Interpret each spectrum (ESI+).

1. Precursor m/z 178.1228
[178.123,100] <precursor>; [119.049,47] <C8H7O+ (C3H9N lost)>; [73.029,21]; [58.066,17] <C3H8N+ (C8H8O lost)>; [88.022,13]; [91.054,12] <C7H7+ (C4H9NO lost)>;
[172.952,10]; [155.975,9]; [118.087,9]; [128.950,3]; [155.933,2]; [137.963,2];
[132.958,2]; [114.971,2]
Interpretation: Composition C11H16NO+; not identified further. (p = 1.00). Retention 1.9 min.
Ranked candidates for C11H16NO [M]+: trimethyl(phenacyl)azanium, C[N+](C)(C)CC(=O)c1ccccc1 0.22; (2-formylphenyl)methyl-trimethylazanium, C[N+](C)(C)Cc1ccccc1C=O 0.14; (3-formylphenyl)methyl-trimethylazanium, C[N+](C)(C)Cc1cccc(C=O)c1 0.10; (4-formylphenyl)methyl-trimethylazanium, C[N+](C)(C)Cc1ccc(C=O)cc1 0.03; other 0.51

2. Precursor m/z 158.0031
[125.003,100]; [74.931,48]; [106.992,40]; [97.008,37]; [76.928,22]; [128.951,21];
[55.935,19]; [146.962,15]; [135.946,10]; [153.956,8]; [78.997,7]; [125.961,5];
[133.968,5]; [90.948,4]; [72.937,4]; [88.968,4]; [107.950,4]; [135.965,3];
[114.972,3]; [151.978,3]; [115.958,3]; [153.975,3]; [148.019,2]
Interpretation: No confident match or formula. Retention 2.0 min.

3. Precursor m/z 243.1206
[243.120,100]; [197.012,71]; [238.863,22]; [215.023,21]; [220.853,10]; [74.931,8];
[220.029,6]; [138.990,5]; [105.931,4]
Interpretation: Not annotated. Retention 2.1 min.

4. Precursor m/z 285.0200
[156.011,100] <C6H6NO2S+ (C4H4ClN3 lost)>; [108.044,35] <C6H6NO+ (C4H4ClN3OS lost)>; [256.834,24]; [74.931,22]; [92.050,21] <C6H6N+ (C4H4ClN3O2S lost)>; [285.021,10] <precursor>;
[89.060,9]; [197.013,8] <C6H5N4O2S+ (C4H5Cl lost)>; [133.086,6]; [76.928,6]; [220.854,6]; [202.841,6];
[238.863,6]; [82.077,5]; [133.969,5]; [68.031,4]
Interpretation: [M+H]+ of C10H9ClN4O2S: Sulfachloropyridazine, Nc1ccc(S(=O)(=O)Nc2ccc(Cl)nn2)cc1, or an isomer much like it. Likely class: Benzene and substituted derivatives. (p = 0.95). Retention 2.1 min.
Ranked candidates for C10H9ClN4O2S [M+H]+: Sulfachloropyridazine, Nc1ccc(S(=O)(=O)Nc2ccc(Cl)nn2)cc1 0.44; Sulfaclozine, Nc1ccc(S(=O)(=O)Nc2cncc(Cl)n2)cc1 0.30; sulfachlorpyrazine, Nc1ccc(S(=O)(=O)Nc2cnc(Cl)cn2)cc1 0.07; other 0.19

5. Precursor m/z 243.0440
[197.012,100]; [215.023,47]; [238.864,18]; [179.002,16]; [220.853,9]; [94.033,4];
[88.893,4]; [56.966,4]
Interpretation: No annotation. Retention 2.2 min.

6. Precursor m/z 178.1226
[178.123,100] <precursor>; [119.049,46] <C8H7O+ (C3H9N lost)>; [58.066,17] <C3H8N+ (C8H8O lost)>; [73.029,14]; [88.022,11]; [91.054,11] <C7H7+ (C4H9NO lost)>;
[155.974,8]; [172.953,4]; [155.933,3]; [118.086,3]; [128.951,3]; [76.928,3];
[146.962,2]; [117.974,2]; [85.029,2]; [126.971,2]; [54.044,2]
Interpretation: Composition C11H16NO+; not identified further. (p = 1.00). Retention 2.2 min.
Ranked candidates for C11H16NO [M]+: trimethyl(phenacyl)azanium, C[N+](C)(C)CC(=O)c1ccccc1 0.40; (2-formylphenyl)methyl-trimethylazanium, C[N+](C)(C)Cc1ccccc1C=O 0.14; (3-formylphenyl)methyl-trimethylazanium, C[N+](C)(C)Cc1cccc(C=O)c1 0.10; (4-formylphenyl)methyl-trimethylazanium, C[N+](C)(C)Cc1ccc(C=O)cc1 0.03; other 0.33

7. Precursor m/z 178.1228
[178.123,100] <precursor>; [119.049,46] <C8H7O+ (C3H9N lost)>; [58.066,18] <C3H8N+ (C8H8O lost)>; [88.022,16]; [73.029,16]; [118.086,13];
[91.054,11] <C7H7+ (C4H9NO lost)>; [155.974,5]; [172.952,4]; [76.928,4]; [59.074,3]; [128.951,2];
[155.934,2]; [147.850,2]; [63.051,2]
Interpretation: Composition C11H16NO+; not identified further. (p = 1.00). Retention 2.4 min.
Ranked candidates for C11H16NO [M]+: trimethyl(phenacyl)azanium, C[N+](C)(C)CC(=O)c1ccccc1 0.40; (2-formylphenyl)methyl-trimethylazanium, C[N+](C)(C)Cc1ccccc1C=O 0.14; (3-formylphenyl)methyl-trimethylazanium, C[N+](C)(C)Cc1cccc(C=O)c1 0.10; (4-formylphenyl)methyl-trimethylazanium, C[N+](C)(C)Cc1ccc(C=O)cc1 0.03; other 0.33

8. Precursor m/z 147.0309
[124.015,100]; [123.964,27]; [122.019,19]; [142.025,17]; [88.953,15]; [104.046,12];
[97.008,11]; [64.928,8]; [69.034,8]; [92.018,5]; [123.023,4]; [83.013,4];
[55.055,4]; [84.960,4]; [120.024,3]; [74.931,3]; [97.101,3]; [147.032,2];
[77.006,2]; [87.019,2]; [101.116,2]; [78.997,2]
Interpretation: Not annotated. Retention 2.5 min.

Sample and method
Instrument: Q Exactive
This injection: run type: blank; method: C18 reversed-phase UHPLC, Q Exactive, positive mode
Project: EMP 500 Metabolomics
